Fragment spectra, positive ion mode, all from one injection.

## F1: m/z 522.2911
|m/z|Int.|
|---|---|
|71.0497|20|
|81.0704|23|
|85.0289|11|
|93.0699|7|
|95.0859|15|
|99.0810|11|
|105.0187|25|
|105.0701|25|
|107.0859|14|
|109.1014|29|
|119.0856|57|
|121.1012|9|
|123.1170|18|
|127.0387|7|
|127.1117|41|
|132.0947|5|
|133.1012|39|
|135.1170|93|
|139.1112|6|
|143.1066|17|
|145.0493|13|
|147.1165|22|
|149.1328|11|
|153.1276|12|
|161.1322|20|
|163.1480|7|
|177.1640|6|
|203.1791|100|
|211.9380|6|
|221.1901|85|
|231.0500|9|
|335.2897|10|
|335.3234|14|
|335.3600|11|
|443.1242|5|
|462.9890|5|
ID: Ion C24H44NO11+, likely [M+NH4]+ of C24H40O11; structure open. (p = 0.94). Elutes at 5.1 min.
Peaks:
  71.0497 = C4H7O+
  81.0704 = C6H9+
  85.0289 = C4H5O2+
  93.0699 = C7H9+
  95.0859 = C7H11+
  99.0810 = C6H11O+
  105.0187 = C3H5O4+
  105.0701 = C8H9+
  107.0859 = C8H11+
  109.1014 = C8H13+
  119.0856 = C9H11+
  121.1012 = C9H13+
  123.1170 = C9H15+
  127.0387 = C6H7O3+
  127.1117 = C8H15O+
  133.1012 = C10H13+
  135.1170 = C10H15+
  139.1112 = C9H15O+
  143.1066 = C8H15O2+
  145.0493 = C6H9O4+
  147.1165 = C11H15+
  149.1328 = C11H17+
  153.1276 = C10H17O+
  161.1322 = C12H17+
  163.1480 = C12H19+
  177.1640 = C13H21+
  203.1791 = C15H23+
  221.1901 = C15H25O+
  231.0500 = C9H11O7+

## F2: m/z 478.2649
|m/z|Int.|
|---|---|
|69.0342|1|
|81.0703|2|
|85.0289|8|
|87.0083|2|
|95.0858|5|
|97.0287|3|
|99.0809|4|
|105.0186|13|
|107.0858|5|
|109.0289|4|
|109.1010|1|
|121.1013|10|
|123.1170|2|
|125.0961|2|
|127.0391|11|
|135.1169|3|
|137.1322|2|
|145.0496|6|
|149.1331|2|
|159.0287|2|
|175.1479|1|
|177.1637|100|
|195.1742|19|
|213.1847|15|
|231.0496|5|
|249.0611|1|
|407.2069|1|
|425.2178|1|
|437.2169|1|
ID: Ion C22H40NO10+, likely [M+NH4]+ of C22H36O10; structure open. (p = 0.99). Elutes at 4.9 min.
Peaks:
  85.0289 = C4H5O2+
  95.0858 = C7H11+
  99.0809 = C6H11O+
  105.0186 = C3H5O4+
  107.0858 = C8H11+
  121.1013 = C9H13+
  127.0391 = C6H7O3+
  145.0496 = C6H9O4+
  177.1637 = C13H21+
  195.1742 = C13H23O+
  213.1847 = C13H25O2+
  231.0496 = C9H11O7+

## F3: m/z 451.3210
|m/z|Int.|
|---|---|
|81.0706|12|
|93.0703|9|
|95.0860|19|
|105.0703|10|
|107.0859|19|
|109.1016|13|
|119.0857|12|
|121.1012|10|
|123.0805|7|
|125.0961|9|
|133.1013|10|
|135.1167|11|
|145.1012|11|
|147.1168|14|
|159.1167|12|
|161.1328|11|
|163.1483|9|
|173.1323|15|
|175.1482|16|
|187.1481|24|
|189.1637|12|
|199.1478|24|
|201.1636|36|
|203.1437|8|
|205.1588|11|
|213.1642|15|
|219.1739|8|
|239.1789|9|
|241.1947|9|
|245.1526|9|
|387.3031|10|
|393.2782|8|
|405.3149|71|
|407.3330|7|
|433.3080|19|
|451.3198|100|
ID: The ion is C30H43O3+. Likely class: Prenol lipids. (p = 1.00). Elutes at 5.4 min.
Peaks:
  81.0706 = C6H9+
  93.0703 = C7H9+
  95.0860 = C7H11+
  105.0703 = C8H9+
  107.0859 = C8H11+
  109.1016 = C8H13+
  119.0857 = C9H11+
  121.1012 = C9H13+
  123.0805 = C8H11O+
  125.0961 = C8H13O+
  133.1013 = C10H13+
  135.1167 = C10H15+
  145.1012 = C11H13+
  147.1168 = C11H15+
  159.1167 = C12H15+
  161.1328 = C12H17+
  163.1483 = C12H19+
  173.1323 = C13H17+
  175.1482 = C13H19+
  187.1481 = C14H19+
  189.1637 = C14H21+
  199.1478 = C15H19+
  201.1636 = C15H21+
  203.1437 = C14H19O+
  205.1588 = C14H21O+
  213.1642 = C16H21+
  219.1739 = C15H23O+
  239.1789 = C18H23+
  241.1947 = C18H25+
  245.1526 = C16H21O2+
  387.3031 = C29H39+ loss of CH2O2 + H2O
  393.2782 = C27H37O2+ loss of C3H6O
  405.3149 = C29H41O+ loss of CH2O2
  407.3330 = C29H43O+ loss of CO2
  451.3198 = C30H43O3+ precursor

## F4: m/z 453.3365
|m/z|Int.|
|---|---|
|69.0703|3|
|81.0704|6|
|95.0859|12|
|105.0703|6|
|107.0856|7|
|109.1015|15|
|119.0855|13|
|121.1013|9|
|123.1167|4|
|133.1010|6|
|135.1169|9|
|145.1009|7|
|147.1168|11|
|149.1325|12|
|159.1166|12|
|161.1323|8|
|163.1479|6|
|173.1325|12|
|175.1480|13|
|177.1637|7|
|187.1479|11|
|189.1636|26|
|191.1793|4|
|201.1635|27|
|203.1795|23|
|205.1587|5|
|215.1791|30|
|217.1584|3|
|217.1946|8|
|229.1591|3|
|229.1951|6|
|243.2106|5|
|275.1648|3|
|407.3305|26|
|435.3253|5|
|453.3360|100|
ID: The ion is C30H45O3+. (p = 1.00). Elutes at 5.3 min.
Peaks:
  69.0703 = C5H9+
  81.0704 = C6H9+
  95.0859 = C7H11+
  105.0703 = C8H9+
  107.0856 = C8H11+
  109.1015 = C8H13+
  119.0855 = C9H11+
  121.1013 = C9H13+
  123.1167 = C9H15+
  133.1010 = C10H13+
  135.1169 = C10H15+
  145.1009 = C11H13+
  147.1168 = C11H15+
  149.1325 = C11H17+
  159.1166 = C12H15+
  161.1323 = C12H17+
  163.1479 = C12H19+
  173.1325 = C13H17+
  175.1480 = C13H19+
  177.1637 = C13H21+
  187.1479 = C14H19+
  189.1636 = C14H21+
  191.1793 = C14H23+
  201.1635 = C15H21+
  203.1795 = C15H23+
  205.1587 = C14H21O+
  215.1791 = C16H23+
  217.1584 = C15H21O+
  217.1946 = C16H25+
  229.1591 = C16H21O+
  229.1951 = C17H25+
  243.2106 = C18H27+
  275.1648 = C17H23O3+ loss of C13H22
  407.3305 = C29H43O+ loss of CH2O2
  435.3253 = C30H43O2+ loss of H2O
  453.3360 = C30H45O3+ precursor

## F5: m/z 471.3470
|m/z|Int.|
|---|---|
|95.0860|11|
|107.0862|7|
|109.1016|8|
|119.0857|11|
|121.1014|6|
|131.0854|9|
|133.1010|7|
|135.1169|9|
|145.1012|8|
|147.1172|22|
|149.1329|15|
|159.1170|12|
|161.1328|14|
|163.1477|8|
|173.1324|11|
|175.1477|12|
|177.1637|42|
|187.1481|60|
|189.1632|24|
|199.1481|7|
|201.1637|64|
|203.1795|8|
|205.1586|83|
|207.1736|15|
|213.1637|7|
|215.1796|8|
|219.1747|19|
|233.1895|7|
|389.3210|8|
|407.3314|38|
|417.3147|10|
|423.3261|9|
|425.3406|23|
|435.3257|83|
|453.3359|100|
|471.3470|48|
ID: The ion is C30H47O4+. Likely class: Prenol lipids. (p = 1.00). Elutes at 5.8 min.
Peaks:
  95.0860 = C7H11+
  107.0862 = C8H11+
  109.1016 = C8H13+
  119.0857 = C9H11+
  121.1014 = C9H13+
  131.0854 = C10H11+
  133.1010 = C10H13+
  135.1169 = C10H15+
  145.1012 = C11H13+
  147.1172 = C11H15+
  149.1329 = C11H17+
  159.1170 = C12H15+
  161.1328 = C12H17+
  163.1477 = C12H19+
  173.1324 = C13H17+
  175.1477 = C13H19+
  177.1637 = C13H21+
  187.1481 = C14H19+
  189.1632 = C14H21+
  199.1481 = C15H19+
  201.1637 = C15H21+
  203.1795 = C15H23+
  205.1586 = C14H21O+
  207.1736 = C14H23O+
  213.1637 = C16H21+
  215.1796 = C16H23+
  219.1747 = C15H23O+
  233.1895 = C16H25O+
  389.3210 = C29H41+ loss of CH6O4
  407.3314 = C29H43O+ loss of CH2O2 + H2O
  417.3147 = C30H41O+ loss of 3 H2O
  423.3261 = C29H43O2+ loss of CH4O2
  425.3406 = C29H45O2+ loss of CH2O2
  435.3257 = C30H43O2+ loss of 2 H2O
  453.3359 = C30H45O3+ loss of H2O
  471.3470 = C30H47O4+ precursor

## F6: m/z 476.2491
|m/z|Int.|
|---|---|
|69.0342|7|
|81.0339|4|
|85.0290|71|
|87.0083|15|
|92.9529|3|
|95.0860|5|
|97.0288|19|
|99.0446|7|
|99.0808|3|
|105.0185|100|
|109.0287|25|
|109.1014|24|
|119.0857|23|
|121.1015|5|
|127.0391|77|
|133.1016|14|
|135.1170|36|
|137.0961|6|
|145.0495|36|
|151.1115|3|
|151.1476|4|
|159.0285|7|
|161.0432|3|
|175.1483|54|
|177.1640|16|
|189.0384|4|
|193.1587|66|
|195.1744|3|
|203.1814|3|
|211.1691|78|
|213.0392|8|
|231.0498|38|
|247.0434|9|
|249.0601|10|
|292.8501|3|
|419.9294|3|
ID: Ion C22H38NO10+, likely [M+NH4]+ of C22H34O10; structure open. (p = 0.99). Elutes at 5.2 min.
Peaks:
  69.0342 = C4H5O+
  85.0290 = C4H5O2+
  87.0083 = C3H3O3+
  95.0860 = C7H11+
  97.0288 = C5H5O2+
  99.0446 = C5H7O2+
  105.0185 = C3H5O4+
  109.0287 = C6H5O2+
  109.1014 = C8H13+
  119.0857 = C9H11+
  121.1015 = C9H13+
  127.0391 = C6H7O3+
  133.1016 = C10H13+
  135.1170 = C10H15+
  137.0961 = C9H13O+
  145.0495 = C6H9O4+
  151.1476 = C11H19+
  159.0285 = C6H7O5+
  175.1483 = C13H19+
  177.1640 = C13H21+
  193.1587 = C13H21O+
  211.1691 = C13H23O2+
  213.0392 = C9H9O6+
  231.0498 = C9H11O7+
  249.0601 = C9H13O8+
Possible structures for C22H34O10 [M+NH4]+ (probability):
  0.19 CC1=CC(=O)CC(C)(C)C1CCC(C)OC1OC(COC(=O)CC(=O)O)C(O)C(O)C1O
  0.81 not listed

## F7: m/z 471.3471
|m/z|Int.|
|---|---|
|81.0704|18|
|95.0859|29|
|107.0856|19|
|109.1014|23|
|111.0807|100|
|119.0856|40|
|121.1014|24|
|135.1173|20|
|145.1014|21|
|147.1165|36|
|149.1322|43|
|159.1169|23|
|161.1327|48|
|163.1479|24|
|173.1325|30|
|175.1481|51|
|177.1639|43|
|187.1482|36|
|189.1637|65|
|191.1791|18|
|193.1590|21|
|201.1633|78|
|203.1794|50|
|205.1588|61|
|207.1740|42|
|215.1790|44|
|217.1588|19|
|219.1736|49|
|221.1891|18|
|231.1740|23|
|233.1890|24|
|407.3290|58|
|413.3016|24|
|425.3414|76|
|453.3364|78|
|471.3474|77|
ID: The ion is C30H47O4+. (p = 1.00). Elutes at 5.3 min.
Peaks:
  81.0704 = C6H9+
  95.0859 = C7H11+
  107.0856 = C8H11+
  109.1014 = C8H13+
  111.0807 = C7H11O+
  119.0856 = C9H11+
  121.1014 = C9H13+
  135.1173 = C10H15+
  145.1014 = C11H13+
  147.1165 = C11H15+
  149.1322 = C11H17+
  159.1169 = C12H15+
  161.1327 = C12H17+
  163.1479 = C12H19+
  173.1325 = C13H17+
  175.1481 = C13H19+
  177.1639 = C13H21+
  187.1482 = C14H19+
  189.1637 = C14H21+
  191.1791 = C14H23+
  193.1590 = C13H21O+
  201.1633 = C15H21+
  203.1794 = C15H23+
  205.1588 = C14H21O+
  207.1740 = C14H23O+
  215.1790 = C16H23+
  217.1588 = C15H21O+
  219.1736 = C15H23O+
  221.1891 = C15H25O+
  231.1740 = C16H23O+
  233.1890 = C16H25O+
  425.3414 = C29H45O2+ loss of CH2O2
  453.3364 = C30H45O3+ loss of H2O
  471.3474 = C30H47O4+ precursor

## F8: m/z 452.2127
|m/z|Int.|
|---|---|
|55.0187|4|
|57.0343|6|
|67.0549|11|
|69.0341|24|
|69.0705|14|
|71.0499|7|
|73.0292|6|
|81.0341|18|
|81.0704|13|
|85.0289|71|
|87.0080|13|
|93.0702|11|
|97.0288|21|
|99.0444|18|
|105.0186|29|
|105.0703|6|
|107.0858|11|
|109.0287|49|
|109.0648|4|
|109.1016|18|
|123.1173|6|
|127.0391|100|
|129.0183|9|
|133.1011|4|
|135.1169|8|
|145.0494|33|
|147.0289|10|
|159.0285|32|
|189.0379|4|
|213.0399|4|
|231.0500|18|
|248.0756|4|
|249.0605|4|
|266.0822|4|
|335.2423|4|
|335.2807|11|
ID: Ion C19H34NO11+, likely [M+NH4]+ of C19H30O11; structure open. (p = 0.96). Elutes at 5.7 min.
Peaks:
  57.0343 = C3H5O+
  67.0549 = C5H7+
  69.0341 = C4H5O+
  69.0705 = C5H9+
  71.0499 = C4H7O+
  73.0292 = C3H5O2+
  81.0341 = C5H5O+
  81.0704 = C6H9+
  85.0289 = C4H5O2+
  87.0080 = C3H3O3+
  93.0702 = C7H9+
  97.0288 = C5H5O2+
  99.0444 = C5H7O2+
  105.0186 = C3H5O4+
  105.0703 = C8H9+
  107.0858 = C8H11+
  109.0287 = C6H5O2+
  109.1016 = C8H13+
  123.1173 = C9H15+
  127.0391 = C6H7O3+
  129.0183 = C5H5O4+
  135.1169 = C10H15+
  145.0494 = C6H9O4+
  147.0289 = C5H7O5+
  159.0285 = C6H7O5+
  213.0399 = C9H9O6+
  231.0500 = C9H11O7+
  248.0756 = C9H14NO7+

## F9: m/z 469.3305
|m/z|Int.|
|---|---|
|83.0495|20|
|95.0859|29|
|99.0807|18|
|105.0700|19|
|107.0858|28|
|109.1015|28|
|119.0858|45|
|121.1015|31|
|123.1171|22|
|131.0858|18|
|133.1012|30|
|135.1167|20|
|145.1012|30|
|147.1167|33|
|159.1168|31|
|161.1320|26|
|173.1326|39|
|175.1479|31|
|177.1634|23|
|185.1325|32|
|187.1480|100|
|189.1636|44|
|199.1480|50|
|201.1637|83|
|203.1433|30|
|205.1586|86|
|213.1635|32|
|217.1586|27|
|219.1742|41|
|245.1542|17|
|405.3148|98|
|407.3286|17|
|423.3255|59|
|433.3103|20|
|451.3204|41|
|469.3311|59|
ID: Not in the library, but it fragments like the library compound (C=C(C)C1CCC2(C(=O)O)CCC3(C)C(CCC4C5(C)CCC(=O)C(C)(C)C5C(O)CC43C)C12) offset by -2.0157 = -H2. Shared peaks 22, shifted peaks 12. Ion C30H45O4+, neutral C30H44O4. Most simply two fewer hydrogens (one more ring or double bond), position undetermined. The link is tentative. Elutes at 5.0 min.
Peaks:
  95.0859 = C7H11+
  105.0700 = C8H9+
  107.0858 = C8H11+
  109.1015 = C8H13+
  119.0858 = C9H11+
  121.1015 = C9H13+
  123.1171 = C9H15+
  131.0858 = C10H11+
  133.1012 = C10H13+
  135.1167 = C10H15+
  145.1012 = C11H13+
  147.1167 = C11H15+
  159.1168 = C12H15+
  161.1320 = C12H17+
  173.1326 = C13H17+
  175.1479 = C13H19+
  177.1634 = C13H21+
  185.1325 = C14H17+
  187.1480 = C14H19+
  189.1636 = C14H21+
  199.1480 = C15H19+
  201.1637 = C15H21+
  203.1433 = C14H19O+
  205.1586 = C14H21O+
  213.1635 = C16H21+
  217.1586 = C15H21O+
  219.1742 = C15H23O+
  405.3148 = C29H41O+ loss of CH2O2 + H2O
  433.3103 = C30H41O2+ loss of 2 H2O
  451.3204 = C30H43O3+ loss of H2O
  469.3311 = C30H45O4+ precursor

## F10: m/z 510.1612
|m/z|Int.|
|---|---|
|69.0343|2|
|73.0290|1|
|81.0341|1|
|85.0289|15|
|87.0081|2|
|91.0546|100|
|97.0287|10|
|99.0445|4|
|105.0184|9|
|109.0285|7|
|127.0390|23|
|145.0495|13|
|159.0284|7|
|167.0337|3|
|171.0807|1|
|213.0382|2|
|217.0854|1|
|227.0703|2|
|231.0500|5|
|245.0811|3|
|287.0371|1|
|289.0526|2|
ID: Ion C23H28NO12+, likely [M+NH4]+ of C23H24O12; structure open. (p = 1.00). Elutes at 6.1 min.
Peaks:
  85.0289 = C4H5O2+
  91.0546 = C7H7+
  97.0287 = C5H5O2+
  99.0445 = C5H7O2+
  105.0184 = C3H5O4+
  109.0285 = C6H5O2+
  127.0390 = C6H7O3+
  145.0495 = C6H9O4+
  159.0284 = C6H7O5+
  231.0500 = C9H11O7+

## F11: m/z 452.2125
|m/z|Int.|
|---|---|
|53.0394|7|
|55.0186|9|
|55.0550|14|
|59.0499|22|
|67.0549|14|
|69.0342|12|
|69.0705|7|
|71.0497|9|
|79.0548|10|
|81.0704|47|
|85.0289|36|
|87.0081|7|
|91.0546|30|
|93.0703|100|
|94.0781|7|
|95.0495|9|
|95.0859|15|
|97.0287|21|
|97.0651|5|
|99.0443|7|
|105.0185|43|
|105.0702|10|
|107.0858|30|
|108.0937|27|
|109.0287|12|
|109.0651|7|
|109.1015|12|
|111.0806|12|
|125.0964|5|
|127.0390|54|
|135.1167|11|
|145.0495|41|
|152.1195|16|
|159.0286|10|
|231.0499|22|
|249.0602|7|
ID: Ion C19H34NO11+, likely [M+NH4]+ of C19H30O11; structure open. (p = 0.99). Elutes at 5.1 min.
Peaks:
  53.0394 = C4H5+
  55.0186 = C3H3O+
  55.0550 = C4H7+
  59.0499 = C3H7O+
  67.0549 = C5H7+
  69.0342 = C4H5O+
  69.0705 = C5H9+
  71.0497 = C4H7O+
  79.0548 = C6H7+
  81.0704 = C6H9+
  85.0289 = C4H5O2+
  87.0081 = C3H3O3+
  91.0546 = C7H7+
  93.0703 = C7H9+
  95.0495 = C6H7O+
  95.0859 = C7H11+
  97.0287 = C5H5O2+
  97.0651 = C6H9O+
  99.0443 = C5H7O2+
  105.0185 = C3H5O4+
  105.0702 = C8H9+
  107.0858 = C8H11+
  109.0287 = C6H5O2+
  109.0651 = C7H9O+
  109.1015 = C8H13+
  111.0806 = C7H11O+
  125.0964 = C8H13O+
  127.0390 = C6H7O3+
  135.1167 = C10H15+
  145.0495 = C6H9O4+
  159.0286 = C6H7O5+
  231.0499 = C9H11O7+
  249.0602 = C9H13O8+

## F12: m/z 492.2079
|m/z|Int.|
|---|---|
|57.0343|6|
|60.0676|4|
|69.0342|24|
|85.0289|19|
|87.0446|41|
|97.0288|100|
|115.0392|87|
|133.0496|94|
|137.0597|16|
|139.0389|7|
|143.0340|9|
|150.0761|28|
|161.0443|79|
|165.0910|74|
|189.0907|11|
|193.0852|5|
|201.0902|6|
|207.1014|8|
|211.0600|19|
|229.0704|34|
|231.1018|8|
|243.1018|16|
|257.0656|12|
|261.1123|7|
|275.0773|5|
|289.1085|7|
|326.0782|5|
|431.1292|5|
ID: The ion is C21H34NO12+. (p = 1.00). Elutes at 4.8 min.
Peaks:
  57.0343 = C3H5O+
  69.0342 = C4H5O+
  85.0289 = C4H5O2+
  87.0446 = C4H7O2+
  97.0288 = C5H5O2+
  115.0392 = C5H7O3+
  133.0496 = C5H9O4+
  137.0597 = C8H9O2+
  139.0389 = C7H7O3+
  143.0340 = C6H7O4+
  150.0761 = C5H12NO4+
  161.0443 = C6H9O5+
  165.0910 = C10H13O2+
  189.0907 = C12H13O2+
  193.0852 = C11H13O3+
  201.0902 = C13H13O2+
  207.1014 = C12H15O3+
  211.0600 = C10H11O5+
  229.0704 = C10H13O6+
  231.1018 = C14H15O3+
  243.1018 = C15H15O3+
  257.0656 = C11H13O7+
  261.1123 = C15H17O4+
  275.0773 = C11H15O8+

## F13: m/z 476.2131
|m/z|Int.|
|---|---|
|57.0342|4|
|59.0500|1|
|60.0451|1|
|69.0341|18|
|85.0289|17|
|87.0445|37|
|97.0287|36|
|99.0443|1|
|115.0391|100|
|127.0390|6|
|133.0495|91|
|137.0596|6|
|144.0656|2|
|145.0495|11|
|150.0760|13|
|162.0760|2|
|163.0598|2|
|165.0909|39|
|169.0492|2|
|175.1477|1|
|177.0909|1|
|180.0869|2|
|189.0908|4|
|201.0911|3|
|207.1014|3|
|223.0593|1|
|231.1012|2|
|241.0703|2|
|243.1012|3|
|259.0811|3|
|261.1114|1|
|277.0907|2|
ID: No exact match. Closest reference: a known compound, CC(C)=CCc1cc(OC2OC(COC3OCC(O)(CO)C3O)C(O)C(O)C2O)ccc1O ([M+NH4]+ 490.2283), shifted by -14.0157 (-CH2). (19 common, 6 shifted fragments) Formula C21H30O11, [M+NH4]+. Suggests one CH2 fewer (demethylated form or lower homolog). The link is tentative. Elutes at 4.8 min.
Peaks:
  57.0342 = C3H5O+
  59.0500 = C3H7O+
  69.0341 = C4H5O+
  85.0289 = C4H5O2+
  87.0445 = C4H7O2+
  97.0287 = C5H5O2+
  115.0391 = C5H7O3+
  127.0390 = C6H7O3+
  133.0495 = C5H9O4+
  145.0495 = C6H9O4+
  150.0760 = C5H12NO4+
  163.0598 = C6H11O5+
  165.0909 = C10H13O2+
  169.0492 = C8H9O4+
  177.0909 = C11H13O2+
  180.0869 = C6H14NO5+
  189.0908 = C12H13O2+
  207.1014 = C12H15O3+
  223.0593 = C11H11O5+
  231.1012 = C14H15O3+
  241.0703 = C11H13O6+
  243.1012 = C15H15O3+
  259.0811 = C11H15O7+
  261.1114 = C15H17O4+
  277.0907 = C11H17O8+ loss of C10H17NO3

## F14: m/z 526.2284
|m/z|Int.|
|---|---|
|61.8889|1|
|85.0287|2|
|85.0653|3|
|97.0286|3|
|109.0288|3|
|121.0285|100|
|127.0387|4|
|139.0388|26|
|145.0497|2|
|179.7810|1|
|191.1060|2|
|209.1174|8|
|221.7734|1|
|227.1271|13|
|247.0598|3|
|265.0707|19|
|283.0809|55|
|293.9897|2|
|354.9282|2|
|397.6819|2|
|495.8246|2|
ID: Ion C25H36NO11+, likely [M+NH4]+ of C25H32O11; structure open. Likely class: Fatty Acyls. (p = 0.99). Elutes at 5.0 min.
Peaks:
  121.0285 = C7H5O2+
  139.0388 = C7H7O3+
  209.1174 = C12H17O3+
  227.1271 = C12H19O4+
  265.0707 = C13H13O6+
  283.0809 = C13H15O7+
Possible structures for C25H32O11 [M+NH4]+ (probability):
  0.19 O=C(O)CC1CCC(=O)C1CC=CCCOC1OC(COC(=O)c2ccc(O)cc2)C(O)C(O)C1O (in silico)
  0.81 not listed

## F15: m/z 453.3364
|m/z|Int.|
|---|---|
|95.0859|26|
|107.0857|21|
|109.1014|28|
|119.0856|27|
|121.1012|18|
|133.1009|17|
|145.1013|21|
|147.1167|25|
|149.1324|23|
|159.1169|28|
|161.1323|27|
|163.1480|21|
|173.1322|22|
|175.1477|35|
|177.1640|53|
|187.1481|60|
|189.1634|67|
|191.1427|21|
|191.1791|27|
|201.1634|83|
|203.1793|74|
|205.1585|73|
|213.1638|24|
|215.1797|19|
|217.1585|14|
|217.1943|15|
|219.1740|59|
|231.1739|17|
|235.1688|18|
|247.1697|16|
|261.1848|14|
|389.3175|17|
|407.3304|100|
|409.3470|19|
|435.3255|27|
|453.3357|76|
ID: The ion is C30H45O3+. (p = 1.00). Elutes at 6.1 min.
Peaks:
  95.0859 = C7H11+
  107.0857 = C8H11+
  109.1014 = C8H13+
  119.0856 = C9H11+
  121.1012 = C9H13+
  133.1009 = C10H13+
  145.1013 = C11H13+
  147.1167 = C11H15+
  149.1324 = C11H17+
  159.1169 = C12H15+
  161.1323 = C12H17+
  163.1480 = C12H19+
  173.1322 = C13H17+
  175.1477 = C13H19+
  177.1640 = C13H21+
  187.1481 = C14H19+
  189.1634 = C14H21+
  191.1427 = C13H19O+
  191.1791 = C14H23+
  201.1634 = C15H21+
  203.1793 = C15H23+
  205.1585 = C14H21O+
  213.1638 = C16H21+
  215.1797 = C16H23+
  217.1585 = C15H21O+
  217.1943 = C16H25+
  219.1740 = C15H23O+
  231.1739 = C16H23O+
  235.1688 = C15H23O2+
  247.1697 = C16H23O2+
  261.1848 = C17H25O2+ loss of C13H20O
  407.3304 = C29H43O+ loss of CH2O2
  409.3470 = C29H45O+ loss of CO2
  435.3255 = C30H43O2+ loss of H2O
  453.3357 = C30H45O3+ precursor

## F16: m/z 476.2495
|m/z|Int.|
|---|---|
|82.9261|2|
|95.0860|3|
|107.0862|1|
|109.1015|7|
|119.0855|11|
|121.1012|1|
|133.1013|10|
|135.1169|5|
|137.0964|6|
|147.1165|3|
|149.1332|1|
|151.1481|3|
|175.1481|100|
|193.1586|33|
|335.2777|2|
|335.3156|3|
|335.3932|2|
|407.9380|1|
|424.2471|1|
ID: Ion C22H38NO10+, likely [M+NH4]+ of C22H34O10; structure open. (p = 0.96). Elutes at 4.8 min.
Peaks:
  109.1015 = C8H13+
  119.0855 = C9H11+
  133.1013 = C10H13+
  135.1169 = C10H15+
  137.0964 = C9H13O+
  175.1481 = C13H19+
  193.1586 = C13H21O+
Possible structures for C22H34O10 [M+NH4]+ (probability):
  0.26 CC1=CC(=O)CC(C)(C)C1CCC(C)OC1OC(COC(=O)CC(=O)O)C(O)C(O)C1O
  0.74 not listed

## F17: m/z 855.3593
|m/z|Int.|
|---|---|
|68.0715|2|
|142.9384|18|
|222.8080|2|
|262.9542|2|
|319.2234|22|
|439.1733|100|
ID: Unknown. Elutes at 5.6 min.

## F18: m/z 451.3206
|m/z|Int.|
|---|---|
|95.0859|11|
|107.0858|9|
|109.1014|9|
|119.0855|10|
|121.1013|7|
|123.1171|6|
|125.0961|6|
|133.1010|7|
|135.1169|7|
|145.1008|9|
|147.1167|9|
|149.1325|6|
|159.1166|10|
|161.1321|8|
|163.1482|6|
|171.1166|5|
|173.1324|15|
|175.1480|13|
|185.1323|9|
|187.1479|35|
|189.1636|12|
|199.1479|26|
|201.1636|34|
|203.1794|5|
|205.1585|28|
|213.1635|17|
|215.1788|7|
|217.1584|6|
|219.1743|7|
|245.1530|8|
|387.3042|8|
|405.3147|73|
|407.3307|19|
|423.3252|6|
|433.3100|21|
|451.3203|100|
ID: The ion is C30H43O3+. (p = 1.00). Elutes at 5.0 min.
Peaks:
  95.0859 = C7H11+
  107.0858 = C8H11+
  109.1014 = C8H13+
  119.0855 = C9H11+
  121.1013 = C9H13+
  123.1171 = C9H15+
  125.0961 = C8H13O+
  133.1010 = C10H13+
  135.1169 = C10H15+
  145.1008 = C11H13+
  147.1167 = C11H15+
  149.1325 = C11H17+
  159.1166 = C12H15+
  161.1321 = C12H17+
  163.1482 = C12H19+
  171.1166 = C13H15+
  173.1324 = C13H17+
  175.1480 = C13H19+
  185.1323 = C14H17+
  187.1479 = C14H19+
  189.1636 = C14H21+
  199.1479 = C15H19+
  201.1636 = C15H21+
  203.1794 = C15H23+
  205.1585 = C14H21O+
  213.1635 = C16H21+
  215.1788 = C16H23+
  217.1584 = C15H21O+
  219.1743 = C15H23O+
  245.1530 = C16H21O2+
  387.3042 = C29H39+ loss of CH2O2 + H2O
  405.3147 = C29H41O+ loss of CH2O2
  407.3307 = C29H43O+ loss of CO2
  423.3252 = C29H43O2+ loss of CO
  433.3100 = C30H41O2+ loss of H2O
  451.3203 = C30H43O3+ precursor

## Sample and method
Sample origin: Melissa officinalis
MS platform: Orbitrap Fusion
Setting: botanical garden, adult live plants
Material: stem
Title: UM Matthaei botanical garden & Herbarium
Tags: Plant peptides
